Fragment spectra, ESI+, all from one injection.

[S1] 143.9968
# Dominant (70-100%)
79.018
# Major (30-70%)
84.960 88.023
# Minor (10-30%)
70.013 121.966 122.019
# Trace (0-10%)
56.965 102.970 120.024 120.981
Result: No confident match or formula. It comes off at 198 s.

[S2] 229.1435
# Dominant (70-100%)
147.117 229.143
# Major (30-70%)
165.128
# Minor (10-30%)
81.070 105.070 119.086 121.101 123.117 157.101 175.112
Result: Lipid FA 12:2;O2 (C12H20O4, [M+H]+), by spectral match. The places of the oxygens and of any double bond are not determined. Belongs to fatty acid. It comes off at 202 s.
Peaks: 81.070 C6H9+ | 105.070 C8H9+ | 119.086 C9H11+ | 121.101 C9H13+ | 123.117 C9H15+ | 147.117 C11H15+ loss of CH6O4 | 157.101 C12H13+ loss of H8O4 | 165.128 C11H17O+ loss of CH2O2 + H2O | 175.112 C12H15O+ loss of 3 H2O | 229.143 precursor

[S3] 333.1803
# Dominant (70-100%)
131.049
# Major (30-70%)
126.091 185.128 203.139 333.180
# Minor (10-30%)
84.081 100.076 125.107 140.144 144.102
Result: Likely formula C18H24N2O4 ([M+H]+, ion C18H25N2O4+). It comes off at 213 s.
Peaks: 84.081 C5H10N+ | 100.076 C5H10NO+ | 125.107 C7H13N2+ | 126.091 C7H12NO+ | 131.049 C9H7O+ | 140.144 C9H18N+ | 144.102 C7H14NO2+ | 185.128 C9H17N2O2+ | 203.139 C9H19N2O3+ | 333.180 precursor

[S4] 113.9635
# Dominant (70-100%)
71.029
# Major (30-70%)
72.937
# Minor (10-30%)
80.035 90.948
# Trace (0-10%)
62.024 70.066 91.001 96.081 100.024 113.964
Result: Unassigned. It comes off at 232 s.

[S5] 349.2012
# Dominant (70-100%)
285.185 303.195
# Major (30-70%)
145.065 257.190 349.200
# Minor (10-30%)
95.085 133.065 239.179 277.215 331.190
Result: The ion is C20H29O5+. It comes off at 235 s.
Peaks: 95.085 C7H11+ | 133.065 C9H9O+ | 145.065 C10H9O+ | 239.179 C18H23+ | 257.190 C18H25O+ loss of C2H4O4 | 277.215 C18H29O2+ loss of C2O3 | 285.185 C19H25O2+ loss of CH2O2 + H2O | 303.195 C19H27O3+ loss of CH2O2 | 331.190 C20H27O4+ loss of H2O | 349.200 precursor

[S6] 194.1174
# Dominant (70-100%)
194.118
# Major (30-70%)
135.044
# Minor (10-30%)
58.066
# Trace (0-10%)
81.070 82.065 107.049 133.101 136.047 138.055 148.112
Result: The ion is C11H16NO2+. Possibly formed in the source. It comes off at 214 s.
Peaks: 58.066 C3H8N+ | 81.070 C6H9+ | 82.065 C5H8N+ | 107.049 C7H7O+ loss of C4H9NO | 133.101 C10H13+ loss of CH3NO2 | 135.044 C8H7O2+ loss of C3H9N | 138.055 C7H8NO2+ loss of C4H8 | 148.112 C10H14N+ loss of CH2O2 | 194.118 precursor

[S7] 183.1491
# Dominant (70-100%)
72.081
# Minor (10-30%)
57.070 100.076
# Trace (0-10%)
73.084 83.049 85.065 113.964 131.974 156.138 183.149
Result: The ion is C10H19N2O+. It comes off at 199 s.
Peaks: 57.070 C4H9+ | 72.081 C4H10N+ | 100.076 C5H10NO+ loss of C5H9N | 156.138 C9H18NO+ loss of HCN | 183.149 precursor

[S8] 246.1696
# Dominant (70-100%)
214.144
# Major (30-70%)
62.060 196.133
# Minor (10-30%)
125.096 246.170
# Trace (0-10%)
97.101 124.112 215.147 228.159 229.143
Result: The ion is C12H24NO4+. It comes off at 199 s.
Peaks: 62.060 C2H8NO+ | 97.101 C7H13+ | 124.112 C8H14N+ | 125.096 C8H13O+ | 196.133 C11H18NO2+ loss of CH6O2 | 214.144 C11H20NO3+ loss of CH4O | 228.159 C12H22NO3+ loss of H2O | 229.143 C12H21O4+ loss of NH3 | 246.170 precursor

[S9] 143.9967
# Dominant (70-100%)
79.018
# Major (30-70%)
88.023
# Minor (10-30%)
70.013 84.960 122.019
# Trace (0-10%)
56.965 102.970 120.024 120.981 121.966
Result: Unassigned. It comes off at 236 s.

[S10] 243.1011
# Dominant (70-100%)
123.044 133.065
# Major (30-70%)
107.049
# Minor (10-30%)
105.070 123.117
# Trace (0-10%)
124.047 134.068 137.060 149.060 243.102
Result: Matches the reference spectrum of Equol. Formula C15H14O3, ion [M+H]+, structure Oc1ccc(C2COc3cc(O)ccc3C2)cc1. No standard was run, so an isomer is possible. Compound class: Phenylpropanoids and polyketides > Isoflavonoids. It comes off at 252 s.
Peaks: 105.070 C8H9+ | 107.049 C7H7O+ hydroxybenzyl | 123.044 C7H7O2+ | 133.065 C9H9O+ | 137.060 C8H9O2+ | 149.060 C9H9O2+ from *C1COc2cc(O)ccc2C1 | 243.102 precursor

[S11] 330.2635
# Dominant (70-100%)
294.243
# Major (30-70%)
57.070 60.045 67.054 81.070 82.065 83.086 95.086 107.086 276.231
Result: Likely formula C18H35NO4 ([M+H]+, ion C18H36NO4+). It comes off at 227 s.
Peaks: 57.070 C4H9+ | 60.045 C2H6NO+ | 67.054 C5H7+ | 81.070 C6H9+ | 82.065 C5H8N+ | 83.086 C6H11+ | 95.086 C7H11+ | 107.086 C8H11+ | 276.231 C18H30NO+ loss of 3 H2O | 294.243 C18H32NO2+ loss of 2 H2O

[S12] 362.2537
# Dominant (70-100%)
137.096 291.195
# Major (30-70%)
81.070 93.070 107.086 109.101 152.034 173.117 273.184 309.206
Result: The ion is C18H36NO6+. It comes off at 208 s.
Peaks: 81.070 C6H9+ | 93.070 C7H9+ | 107.086 C8H11+ | 109.101 C8H13+ | 137.096 C9H13O+ | 152.034 C7H6NO3+ | 173.117 C9H17O3+ | 273.184 C18H25O2+ loss of H11NO4 | 291.195 C18H27O3+ loss of H9NO3 | 309.206 C18H29O4+ loss of 2 H2O + NH3

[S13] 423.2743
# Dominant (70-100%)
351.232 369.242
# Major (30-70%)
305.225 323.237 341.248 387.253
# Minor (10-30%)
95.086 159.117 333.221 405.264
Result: Likely formula C24H38O6 ([M+H]+, ion C24H39O6+). Likely class: Steroids and steroid derivatives. It comes off at 230 s.
Peaks: 95.086 C7H11+ | 159.117 C12H15+ | 305.225 C23H29+ | 323.237 C23H31O+ | 333.221 C24H29O+ loss of H10O5 | 341.248 C23H33O2+ loss of CH6O4 | 351.232 C24H31O2+ loss of H8O4 | 369.242 C24H33O3+ loss of 3 H2O | 387.253 C24H35O4+ loss of 2 H2O | 405.264 C24H37O5+ loss of H2O
Ranked candidates for C24H38O6 [M+H]+: CC(CCC(=O)O)C1CCC2C3C(=O)C(O)C4CC(O)CCC4(C)C3CC(O)C12C (0.09) | CC(CCC(=O)O)C1CCC2C3C(O)CC4CC(O)CCC4(C)C3C(=O)C(O)C12C (0.08) | none of these (0.83)

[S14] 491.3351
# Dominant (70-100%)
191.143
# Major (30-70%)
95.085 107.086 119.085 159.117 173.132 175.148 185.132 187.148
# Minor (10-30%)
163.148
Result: Likely formula C29H46O6 ([M+H]+, ion C29H47O6+). Likely class: Prenol lipids. It comes off at 242 s.
Peaks: 95.085 C7H11+ | 107.086 C8H11+ | 119.085 C9H11+ | 159.117 C12H15+ | 163.148 C12H19+ | 173.132 C13H17+ | 175.148 C13H19+ | 185.132 C14H17+ | 187.148 C14H19+ | 191.143 C13H19O+

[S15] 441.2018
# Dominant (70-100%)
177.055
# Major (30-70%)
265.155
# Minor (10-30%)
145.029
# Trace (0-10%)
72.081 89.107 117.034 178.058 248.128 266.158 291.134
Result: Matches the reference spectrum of Diferuloyl putrescine. Formula C24H28N2O6, ion [M+H]+, structure COc1cc(C=CC(=O)NCCCCNC(=O)C=Cc2ccc(O)c(OC)c2)ccc1O. Class: Phenols. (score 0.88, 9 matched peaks). It comes off at 224 s.
Peaks: 117.034 C8H5O+ | 145.029 C9H5O2+ | 177.055 C10H9O3+ feruloyl acylium | 248.128 C14H18NO3+ from *CCCCNC(=O)C=Cc1ccc(O)c(OC)c1 | 265.155 C14H21N2O3+ from *NCCCCNC(=O)C=Cc1ccc(O)c(OC)c1 | 291.134 C15H19N2O4+ from *C(=O)NCCCCNC(=O)C=Cc1ccc(O)c(OC)c1

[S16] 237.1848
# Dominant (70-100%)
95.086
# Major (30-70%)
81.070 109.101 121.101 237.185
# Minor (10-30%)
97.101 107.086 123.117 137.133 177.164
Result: Likely formula C15H24O2 ([M+H]+, ion C15H25O2+). It comes off at 208 s.
Peaks: 81.070 C6H9+ | 95.086 C7H11+ | 97.101 C7H13+ | 107.086 C8H11+ | 109.101 C8H13+ | 121.101 C9H13+ | 123.117 C9H15+ | 137.133 C10H17+ | 177.164 C13H21+ loss of C2H4O2 | 237.185 precursor

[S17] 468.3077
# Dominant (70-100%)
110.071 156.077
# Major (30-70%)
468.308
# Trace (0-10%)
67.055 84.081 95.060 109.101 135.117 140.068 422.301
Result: Likely formula C24H41N3O6 ([M+H]+, ion C24H42N3O6+). Likely class: Carboxylic acids and derivatives. It comes off at 225 s.
Peaks: 67.055 C5H7+ | 84.081 C5H10N+ | 109.101 C8H13+ | 110.071 C5H8N3+ | 156.077 C6H10N3O2+ | 422.301 C23H40N3O4+ loss of CH2O2 | 468.308 precursor

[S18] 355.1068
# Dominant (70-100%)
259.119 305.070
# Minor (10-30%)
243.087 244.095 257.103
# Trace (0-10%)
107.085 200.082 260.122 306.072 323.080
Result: Likely formula C14H18N4O5S ([M+H]+, ion C14H19N4O5S+). It comes off at 246 s.
Peaks: 107.085 C8H11+ | 200.082 C11H10N3O+ | 243.087 C12H11N4O2+ | 244.095 C12H12N4O2+• | 257.103 C13H13N4O2+ loss of CH6O3S | 259.119 C13H15N4O2+ loss of CH4O3S | 305.070 C13H13N4O3S+ loss of CH6O2 | 323.080 C13H15N4O4S+ loss of CH4O

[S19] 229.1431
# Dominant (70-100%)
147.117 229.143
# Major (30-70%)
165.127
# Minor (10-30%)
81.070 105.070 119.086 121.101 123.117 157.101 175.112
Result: FA 12:2;O2, C12H20O4, [M+H]+ (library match). Only the carbons, unsaturation and extra oxygens of the chain are known. Class: fatty acid. It comes off at 243 s.
Peaks: 81.070 C6H9+ | 105.070 C8H9+ | 119.086 C9H11+ | 121.101 C9H13+ | 123.117 C9H15+ | 147.117 C11H15+ loss of CH6O4 | 157.101 C12H13+ loss of H8O4 | 165.127 C11H17O+ loss of CH2O2 + H2O | 175.112 C12H15O+ loss of 3 H2O | 229.143 precursor

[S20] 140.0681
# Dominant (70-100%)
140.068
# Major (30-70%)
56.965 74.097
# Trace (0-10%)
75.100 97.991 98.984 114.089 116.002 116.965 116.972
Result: Unassigned. It comes off at 221 s.

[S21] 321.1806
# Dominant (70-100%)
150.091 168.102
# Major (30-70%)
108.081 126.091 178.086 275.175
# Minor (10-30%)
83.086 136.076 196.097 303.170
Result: Likely formula C17H24N2O4 ([M+H]+, ion C17H25N2O4+). It comes off at 222 s.
Peaks: 83.086 C6H11+ | 108.081 C7H10N+ | 126.091 C7H12NO+ | 136.076 C8H10NO+ | 150.091 C9H12NO+ | 168.102 C9H14NO2+ | 178.086 C10H12NO2+ | 196.097 C10H14NO3+ | 275.175 C16H23N2O2+ loss of CH2O2 | 303.170 C17H23N2O3+ loss of H2O

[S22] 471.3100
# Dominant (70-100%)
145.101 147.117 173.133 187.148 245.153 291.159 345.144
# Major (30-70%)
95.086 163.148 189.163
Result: The ion is C29H43O5+. It comes off at 244 s.
Peaks: 95.086 C7H11+ | 145.101 C11H13+ | 147.117 C11H15+ | 163.148 C12H19+ | 173.133 C13H17+ | 187.148 C14H19+ | 189.163 C14H21+ | 245.153 C16H21O2+ | 291.159 C17H23O4+

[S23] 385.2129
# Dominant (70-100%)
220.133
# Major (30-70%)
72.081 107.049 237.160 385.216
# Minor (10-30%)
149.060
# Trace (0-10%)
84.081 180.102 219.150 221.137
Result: The ion is C22H29N2O4+. It comes off at 197 s.
Peaks: 72.081 C4H10N+ | 84.081 C5H10N+ | 107.049 C7H7O+ | 149.060 C9H9O2+ | 180.102 C10H14NO2+ | 219.150 C13H19N2O+ | 220.133 C13H18NO2+ | 237.160 C13H21N2O2+ | 385.216 precursor

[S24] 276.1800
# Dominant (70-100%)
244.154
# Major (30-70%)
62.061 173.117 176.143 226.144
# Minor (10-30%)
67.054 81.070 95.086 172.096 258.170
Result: Likely formula C13H25NO5 ([M+H]+, ion C13H26NO5+). It comes off at 203 s.
Peaks: 62.061 C2H8NO+ | 67.054 C5H7+ | 81.070 C6H9+ | 95.086 C7H11+ | 172.096 C8H14NO3+ | 173.117 C9H17O3+ | 176.143 C12H18N+ | 226.144 C12H20NO3+ loss of CH6O2 | 244.154 C12H22NO4+ loss of CH4O | 258.170 C13H24NO4+ loss of H2O

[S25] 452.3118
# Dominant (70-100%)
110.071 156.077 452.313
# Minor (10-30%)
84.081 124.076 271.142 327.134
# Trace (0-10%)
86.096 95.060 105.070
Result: Likely formula C24H41N3O5 ([M+H]+, ion C24H42N3O5+). It comes off at 229 s.
Peaks: 84.081 C5H10N+ | 86.096 C5H12N+ | 95.060 C5H7N2+ | 105.070 C8H9+ | 110.071 C5H8N3+ | 124.076 C7H10NO+ | 156.077 C6H10N3O2+ | 271.142 C13H21NO5+• | 452.313 precursor
Ranked candidates for C24H41N3O5 [M+H]+: O=C(O)CCCCCCCCCCCCCCCCC(=O)NC(Cc1cnc[nH]1)C(=O)O (in silico) (0.07) | O=C(CCCCCCCC1OC1CCCCCCCCO)NC(Cc1cnc[nH]1)C(=O)O (in silico) (0.05) | none of these (0.88)

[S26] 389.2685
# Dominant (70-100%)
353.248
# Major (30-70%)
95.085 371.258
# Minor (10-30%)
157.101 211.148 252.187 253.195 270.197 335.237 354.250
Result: The ion is C24H37O4+. Likely class: Steroids and steroid derivatives. It comes off at 249 s.
Peaks: 95.085 C7H11+ | 157.101 C12H13+ | 211.148 C16H19+ | 252.187 C19H24+• | 253.195 C19H25+ | 270.197 C19H26O+• | 335.237 C24H31O+ loss of 3 H2O | 353.248 C24H33O2+ loss of 2 H2O | 371.258 C24H35O3+ loss of H2O

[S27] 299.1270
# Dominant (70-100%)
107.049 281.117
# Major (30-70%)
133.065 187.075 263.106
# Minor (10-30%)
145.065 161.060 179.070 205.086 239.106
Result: C18H18O4, seen as [M+H]+. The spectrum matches Enterolactone, O=C1OCC(Cc2cccc(O)c2)C1Cc1cccc(O)c1 (MSI level 2). (Lignans, neolignans and related compounds > Furanoid lignans). It comes off at 198 s.
Peaks: 107.049 C7H7O+ from *Cc1cccc(O)c1 | 133.065 C9H9O+ | 145.065 C10H9O+ | 161.060 C10H9O2+ | 179.070 C10H11O3+ | 187.075 C12H11O2+ | 205.086 C12H13O3+ loss of C6H6O | 239.106 C16H15O2+ loss of C2H4O2 | 263.106 C18H15O2+ loss of 2 H2O | 281.117 C18H17O3+ loss of H2O

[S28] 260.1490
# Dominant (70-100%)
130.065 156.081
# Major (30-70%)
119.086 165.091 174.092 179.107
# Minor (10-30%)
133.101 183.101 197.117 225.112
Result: The ion is C12H22NO5+. It comes off at 209 s.
Peaks: 119.086 C9H11+ | 133.101 C10H13+ | 156.081 C11H10N+ | 165.091 C10H13O2+ loss of C2H9NO3 | 174.092 C11H12NO+ loss of CH10O4 | 179.107 C11H15O2+ loss of CH7NO3 | 183.101 C10H15O3+ loss of C2H7NO2 | 197.117 C11H17O3+ loss of CH5NO2 | 225.112 C12H17O4+ loss of H2O + NH3

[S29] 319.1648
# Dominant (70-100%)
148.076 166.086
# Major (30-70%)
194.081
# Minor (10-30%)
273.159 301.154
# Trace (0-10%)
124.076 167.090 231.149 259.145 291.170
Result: Likely formula C17H22N2O4 ([M+H]+, ion C17H23N2O4+). It comes off at 213 s.
Peaks: 124.076 C7H10NO+ | 148.076 C9H10NO+ | 166.086 C9H12NO2+ | 194.081 C10H12NO3+ | 231.149 C14H19N2O+ loss of C3H4O3 | 273.159 C16H21N2O2+ loss of CH2O2 | 291.170 C16H23N2O3+ loss of CO | 301.154 C17H21N2O3+ loss of H2O

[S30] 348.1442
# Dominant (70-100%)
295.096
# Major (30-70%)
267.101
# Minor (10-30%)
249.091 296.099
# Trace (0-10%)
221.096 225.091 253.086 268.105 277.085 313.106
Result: The ion is C18H22NO6+. It comes off at 205 s.
Peaks: 221.096 C16H13O+ | 225.091 C15H13O2+ | 249.091 C17H13O2+ loss of CH9NO4 | 267.101 C17H15O3+ loss of CH7NO3 | 295.096 C18H15O4+ loss of 2 H2O + NH3 | 313.106 C18H17O5+ loss of H2O + NH3

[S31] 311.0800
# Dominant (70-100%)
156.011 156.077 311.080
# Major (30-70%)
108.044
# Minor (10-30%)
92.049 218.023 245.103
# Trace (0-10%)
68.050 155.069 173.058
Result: C12H14N4O4S, seen as [M+H]+. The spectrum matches Sulfadimethoxine, COc1cc(NS(=O)(=O)c2ccc(N)cc2)nc(OC)n1 (MSI level 2). Alternative with the same formula: Sulfadoxine (COc1ncnc(NS(=O)(=O)c2ccc(N)cc2)c1OC). Belongs to Benzenoids > Benzene and substituted derivatives. It comes off at 216 s.
Peaks: 68.050 C4H6N+ | 92.049 C6H6N+ | 108.044 C6H6NO+ | 156.011 C6H6NO2S+ | 156.077 C6H10N3O2+ | 218.023 C6H8N3O4S+ loss of C6H7N | 245.103 C12H13N4O2+ loss of H2O2S | 311.080 precursor

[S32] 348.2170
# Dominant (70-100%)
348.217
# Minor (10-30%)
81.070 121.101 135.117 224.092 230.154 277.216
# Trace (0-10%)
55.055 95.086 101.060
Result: The ion is C20H30NO4+. It comes off at 212 s.
Peaks: 55.055 C4H7+ | 81.070 C6H9+ | 95.086 C7H11+ | 101.060 C5H9O2+ | 121.101 C9H13+ | 135.117 C10H15+ | 224.092 C11H14NO4+ | 230.154 C15H20NO+ | 277.216 C18H29O2+ loss of C2HNO2 | 348.217 precursor

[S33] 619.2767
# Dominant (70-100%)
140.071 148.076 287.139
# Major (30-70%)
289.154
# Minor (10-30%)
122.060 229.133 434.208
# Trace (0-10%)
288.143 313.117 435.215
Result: Likely formula C33H38N4O8 ([M+H]+, ion C33H39N4O8+). Likely class: Tetrapyrroles and derivatives. It comes off at 214 s.
Peaks: 122.060 C7H8NO+ | 140.071 C7H10NO2+ | 148.076 C9H10NO+ | 229.133 C14H17N2O+ | 287.139 C16H19N2O3+ | 289.154 C16H21N2O3+ | 313.117 C17H17N2O4+ | 434.208 C25H28N3O4+ | 435.215 C27H31O5+
Ranked candidates for C33H38N4O8 [M+H]+: C=CC1=C(C)C(Cc2[nH]c(C3c4[nH]c(CC5NC(=O)C(C)=C5CCO)c(C)c4C(=O)C3C(=O)O)c(CCC(=O)O)c2C)NC1=O (in silico) (0.19) | none of these (0.81)

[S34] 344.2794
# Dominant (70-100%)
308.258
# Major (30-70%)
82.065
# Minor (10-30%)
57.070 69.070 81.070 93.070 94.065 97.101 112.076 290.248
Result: The ion is C19H38NO4+. It comes off at 233 s.
Peaks: 57.070 C4H9+ | 69.070 C5H9+ | 81.070 C6H9+ | 82.065 C5H8N+ | 93.070 C7H9+ | 94.065 C6H8N+ | 97.101 C7H13+ | 112.076 C6H10NO+ | 290.248 C19H32NO+ loss of 3 H2O | 308.258 C19H34NO2+ loss of 2 H2O

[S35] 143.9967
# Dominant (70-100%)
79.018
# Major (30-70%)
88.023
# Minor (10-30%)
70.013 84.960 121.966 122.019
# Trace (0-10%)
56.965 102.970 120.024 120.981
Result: Not annotated. It comes off at 222 s.

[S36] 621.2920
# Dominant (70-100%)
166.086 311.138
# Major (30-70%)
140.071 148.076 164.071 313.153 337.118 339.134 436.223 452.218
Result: Likely formula C33H40N4O8 ([M+H]+, ion C33H41N4O8+). It comes off at 225 s.
Peaks: 140.071 C7H10NO2+ | 148.076 C9H10NO+ | 164.071 C9H10NO2+ | 166.086 C9H12NO2+ | 311.138 C18H19N2O3+ | 313.153 C18H21N2O3+ | 337.118 C19H17N2O4+ | 339.134 C19H19N2O4+ | 436.223 C25H30N3O4+ | 452.218 C25H30N3O5+

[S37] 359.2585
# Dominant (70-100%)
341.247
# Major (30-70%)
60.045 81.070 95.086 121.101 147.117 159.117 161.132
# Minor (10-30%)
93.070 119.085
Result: The ion is C23H35O3+. Likely class: Steroids and steroid derivatives. It comes off at 253 s.
Peaks: 81.070 C6H9+ | 93.070 C7H9+ | 95.086 C7H11+ | 119.085 C9H11+ | 121.101 C9H13+ | 147.117 C11H15+ | 159.117 C12H15+ | 161.132 C12H17+ | 341.247 C23H33O2+ loss of H2O
Ranked candidates: Norhyocholic acid, CC(CC(=O)O)C1CCC2C3C(O)C(O)C4CC(O)CCC4(C)C3CCC12C as [M+H-2H2O]+ (0.44) | CC12CCC(O)CC1=CCC1C2CCC2(C)C(C3COC(=O)C3)CCC12 as [M+H]+ (0.06) | none of these (0.50)

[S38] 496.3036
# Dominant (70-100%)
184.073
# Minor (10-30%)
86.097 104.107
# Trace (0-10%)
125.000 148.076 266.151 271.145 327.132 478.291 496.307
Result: [M+H]+ of PC 15:0, C23H46NO8P. It comes off at 222 s.
Peaks: 86.097 C5H12N+ | 104.107 C5H14NO+ | 125.000 C2H6O4P+ | 184.073 C5H15NO4P+ | 478.291 C23H45NO7P+ loss of H2O | 496.307 precursor

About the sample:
Organism: Mus musculus
Mass spectrometer: Q Exactive
Preparation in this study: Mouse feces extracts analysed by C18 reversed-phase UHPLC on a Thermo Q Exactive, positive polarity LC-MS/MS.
Material: feces
Genotype: Fpr1 knockout
Medium: normal chow diet
Title: SEED - Fpr1
Tags: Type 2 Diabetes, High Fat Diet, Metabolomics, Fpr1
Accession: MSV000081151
